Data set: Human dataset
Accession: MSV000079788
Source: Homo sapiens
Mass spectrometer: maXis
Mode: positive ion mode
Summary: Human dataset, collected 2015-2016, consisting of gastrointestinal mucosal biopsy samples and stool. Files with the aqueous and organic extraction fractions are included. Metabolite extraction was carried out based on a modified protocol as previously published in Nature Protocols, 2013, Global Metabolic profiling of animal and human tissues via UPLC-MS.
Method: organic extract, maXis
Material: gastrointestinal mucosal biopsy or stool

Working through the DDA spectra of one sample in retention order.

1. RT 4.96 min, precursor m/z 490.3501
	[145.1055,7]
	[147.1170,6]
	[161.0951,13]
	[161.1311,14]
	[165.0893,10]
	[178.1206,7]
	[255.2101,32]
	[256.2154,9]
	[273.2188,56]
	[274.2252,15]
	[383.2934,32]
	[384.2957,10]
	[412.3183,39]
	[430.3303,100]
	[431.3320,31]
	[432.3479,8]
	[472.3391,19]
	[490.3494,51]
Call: Ion C29H48NO5+, likely [M+H]+ of C29H47NO5; structure open. Confidence 0.92.
Fragment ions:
147.1170 C11H15+
161.0951 C11H13O+
161.1311 C12H17+
165.0893 C10H13O2+
178.1206 C11H16NO+
255.2101 C19H27+
273.2188 C19H29O+
383.2934 C26H39O2+ (C3H9NO3 lost)
412.3183 C27H42NO2+ (C2H6O3 lost)
430.3303 C27H44NO3+ (C2H4O2 lost)
432.3479 C27H46NO3+ (C2H2O2 lost)
472.3391 C29H46NO4+ (H2O lost)
490.3494 precursor
Structure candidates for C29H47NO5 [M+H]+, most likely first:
0.15 CC(=O)OC1CC(CO)CNC12OC1CC3C4CCC5CC(O)CCC5(C)C4CCC3(C)C1C2C (in silico)
0.03 CC(=O)OC1CCC2(C)C(CCC3C2CCC2(C)C3CC3OC4(NCC(CO)CC4O)C(C)C32)C1 (in silico)
0.82 other

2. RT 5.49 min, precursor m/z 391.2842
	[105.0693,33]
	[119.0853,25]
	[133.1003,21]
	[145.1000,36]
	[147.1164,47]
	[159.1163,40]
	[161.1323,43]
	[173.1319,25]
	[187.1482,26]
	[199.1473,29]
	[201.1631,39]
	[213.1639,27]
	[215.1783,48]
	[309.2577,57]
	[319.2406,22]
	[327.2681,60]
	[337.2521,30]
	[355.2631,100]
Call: 12-Ketolithocholic acid, C24H38O4, [M+H]+, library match (level 2). SMILES CC(CCC(=O)O)C1CCC2C3CCC4CC(O)CCC4(C)C3CC(=O)C12C.
Fragment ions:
105.0693 C8H9+
119.0853 C9H11+
133.1003 C10H13+
145.1000 C11H13+
147.1164 C11H15+
159.1163 C12H15+
161.1323 C12H17+
173.1319 C13H17+
187.1482 C14H19+
199.1473 C15H19+ (C9H20O4 lost)
201.1631 C15H21+ (C9H18O4 lost)
213.1639 C16H21+ (C8H18O4 lost)
215.1783 C16H23+ (C8H16O4 lost)
309.2577 C23H33+ (CH6O4 lost)
319.2406 C24H31+ (H8O4 lost)
327.2681 C23H35O+ (CH2O2 + H2O lost)
337.2521 C24H33O+ (3 H2O lost)
355.2631 C24H35O2+ (2 H2O lost)

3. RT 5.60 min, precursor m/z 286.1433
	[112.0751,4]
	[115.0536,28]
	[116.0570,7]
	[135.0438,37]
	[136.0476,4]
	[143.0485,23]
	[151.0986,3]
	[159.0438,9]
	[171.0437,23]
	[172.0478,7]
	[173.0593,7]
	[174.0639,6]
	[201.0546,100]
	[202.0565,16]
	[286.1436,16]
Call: C17H19NO3, [M+H]+: Piperine or an isomer (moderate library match). O=C(C=CC=Cc1ccc2c(c1)OCO2)N1CCCCC1.
Fragment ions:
112.0751 C6H10NO+ (C11H10O2 lost)
115.0536 C9H7+ (C8H13NO3 lost)
135.0438 C8H7O2+ (C9H13NO lost)
143.0485 C10H7O+ (C7H13NO2 lost)
159.0438 C10H7O2+ (C7H13NO lost)
171.0437 C11H7O2+ (C6H13NO lost)
173.0593 C11H9O2+ (C6H11NO lost)
201.0546 C12H9O3+ (C5H11N lost)
286.1436 precursor

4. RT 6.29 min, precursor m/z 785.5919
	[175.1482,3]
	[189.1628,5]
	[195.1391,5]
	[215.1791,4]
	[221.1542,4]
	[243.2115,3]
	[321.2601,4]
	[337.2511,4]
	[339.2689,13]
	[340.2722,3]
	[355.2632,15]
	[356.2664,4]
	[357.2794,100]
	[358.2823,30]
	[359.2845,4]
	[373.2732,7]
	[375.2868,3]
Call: Ion formula C48H81O8+; adduct and structure open. Confidence 1.00.
Fragment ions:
189.1628 C14H21+
195.1391 C12H19O2+
221.1542 C14H21O2+
321.2601 C17H37O5+
337.2511 C24H33O+
339.2689 C24H35O+
355.2632 C24H35O2+
357.2794 C24H37O2+
373.2732 C24H37O3+
Structure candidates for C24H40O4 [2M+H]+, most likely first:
0.30 Deoxycholic acid, CC(CCC(=O)O)C1CCC2C3CCC4CC(O)CCC4(C)C3CC(O)C12C
0.13 ChenoDeoxyCholic acid, CC(CCC(=O)O)C1CCC2C3C(O)CC4CC(O)CCC4(C)C3CCC12C
0.05 Hyodeoxycholic acid, CC(CCC(=O)O)C1CCC2C3CC(O)C4CC(O)CCC4(C)C3CCC12C
0.04 CC(CCC(=O)O)C1CCC2C3CCC4CC(O)CCC4(C)C3C(O)CC12C
0.03 1beta,3alpha-Dihydroxy-5beta-cholan-24-oic Acid, CC(CCC(=O)O)C1CCC2C3CCC4CC(O)CC(O)C4(C)C3CCC12C
0.45 other

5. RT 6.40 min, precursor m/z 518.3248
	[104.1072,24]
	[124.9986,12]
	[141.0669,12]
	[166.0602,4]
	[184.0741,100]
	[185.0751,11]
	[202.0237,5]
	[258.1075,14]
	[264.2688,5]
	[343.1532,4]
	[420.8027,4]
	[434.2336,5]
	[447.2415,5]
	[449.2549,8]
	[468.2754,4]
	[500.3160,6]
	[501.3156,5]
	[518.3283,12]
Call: [M+H]+ of LPC 18:3, C26H48NO7P (rule-based lipid annotation).
Fragment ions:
104.1072 C5H14NO+
124.9986 C2H6O4P+
141.0669 C4H14O3P+
258.1075 C8H21NO6P+
264.2688 C18H34N+
500.3160 C26H47NO6P+ (H2O lost)
518.3283 precursor

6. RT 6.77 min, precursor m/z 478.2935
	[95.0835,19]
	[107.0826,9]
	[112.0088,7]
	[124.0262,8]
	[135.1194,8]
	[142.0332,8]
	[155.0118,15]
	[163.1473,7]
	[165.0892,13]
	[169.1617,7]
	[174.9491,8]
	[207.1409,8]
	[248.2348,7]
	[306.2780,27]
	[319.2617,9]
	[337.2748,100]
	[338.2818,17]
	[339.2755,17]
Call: Level 3: LPE 18:2 | C23H44NO7P | [M+H]+.
Fragment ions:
163.1473 C12H19+
165.0892 C10H13O2+
248.2348 C17H30N+
306.2780 C20H36NO+ (C3H9O6P lost)
319.2617 C21H35O2+ (C2H10NO5P lost)
337.2748 C21H37O3+ (C2H8NO4P lost)
338.2818 C17H41NO3P+ (C6H4O4 lost)

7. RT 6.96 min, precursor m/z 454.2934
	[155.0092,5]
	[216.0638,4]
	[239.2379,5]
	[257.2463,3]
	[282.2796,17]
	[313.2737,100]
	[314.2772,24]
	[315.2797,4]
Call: Level 3: LPE 16:0 | C21H44NO7P | [M+H]+.
Fragment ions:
155.0092 C3H8O5P+
239.2379 C16H31O+
282.2796 C18H36NO+ (C3H9O6P lost)
313.2737 C19H37O3+ (C2H8NO4P lost)

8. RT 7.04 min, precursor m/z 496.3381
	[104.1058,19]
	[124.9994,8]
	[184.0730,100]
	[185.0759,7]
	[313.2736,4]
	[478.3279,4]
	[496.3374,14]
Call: Lipid: LPC 16:0 (C24H50NO7P, [M+H]+). Branching and the place of the chain on the backbone are not determined.
Fragment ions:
104.1058 C5H14NO+
124.9994 C2H6O4P+
184.0730 C5H15NO4P+
478.3279 C24H49NO6P+ (H2O lost)
496.3374 precursor

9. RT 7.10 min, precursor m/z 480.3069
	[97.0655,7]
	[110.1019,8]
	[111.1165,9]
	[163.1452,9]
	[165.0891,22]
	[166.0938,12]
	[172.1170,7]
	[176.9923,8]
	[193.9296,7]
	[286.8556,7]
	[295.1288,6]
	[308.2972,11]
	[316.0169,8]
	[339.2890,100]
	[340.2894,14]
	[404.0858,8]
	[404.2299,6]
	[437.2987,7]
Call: lysophosphatidylethanolamine; LPE 18:1; C23H46NO7P; [M+H]+.
Fragment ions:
97.0655 C6H9O+
111.1165 C8H15+
165.0891 C10H13O2+
295.1288 C12H24O6P+ (C11H23NO lost)
339.2890 C21H39O3+ (C2H8NO4P lost)
437.2987 C22H46O6P+ (HNCO lost)

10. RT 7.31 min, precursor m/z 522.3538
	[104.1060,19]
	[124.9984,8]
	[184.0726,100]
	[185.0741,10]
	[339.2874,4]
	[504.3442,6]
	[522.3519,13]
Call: Fragments are those of a lysophosphatidylcholine. Mass fits LPC 18:1, C26H52NO7P, as [M+H]+.
Fragment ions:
104.1060 C5H14NO+
124.9984 C2H6O4P+
184.0726 C5H15NO4P+
504.3442 C26H51NO6P+ (H2O lost)
522.3519 precursor

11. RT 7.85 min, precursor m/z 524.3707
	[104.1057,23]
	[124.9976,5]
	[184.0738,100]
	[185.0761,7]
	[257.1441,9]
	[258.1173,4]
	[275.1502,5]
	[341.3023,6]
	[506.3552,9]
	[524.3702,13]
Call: [M+H]+ of LPC 18:0, C26H54NO7P (rule-based lipid annotation).
Fragment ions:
104.1057 C5H14NO+
341.3023 C21H41O3+ (C5H14NO4P lost)
506.3552 C26H53NO6P+ (H2O lost)
524.3702 precursor
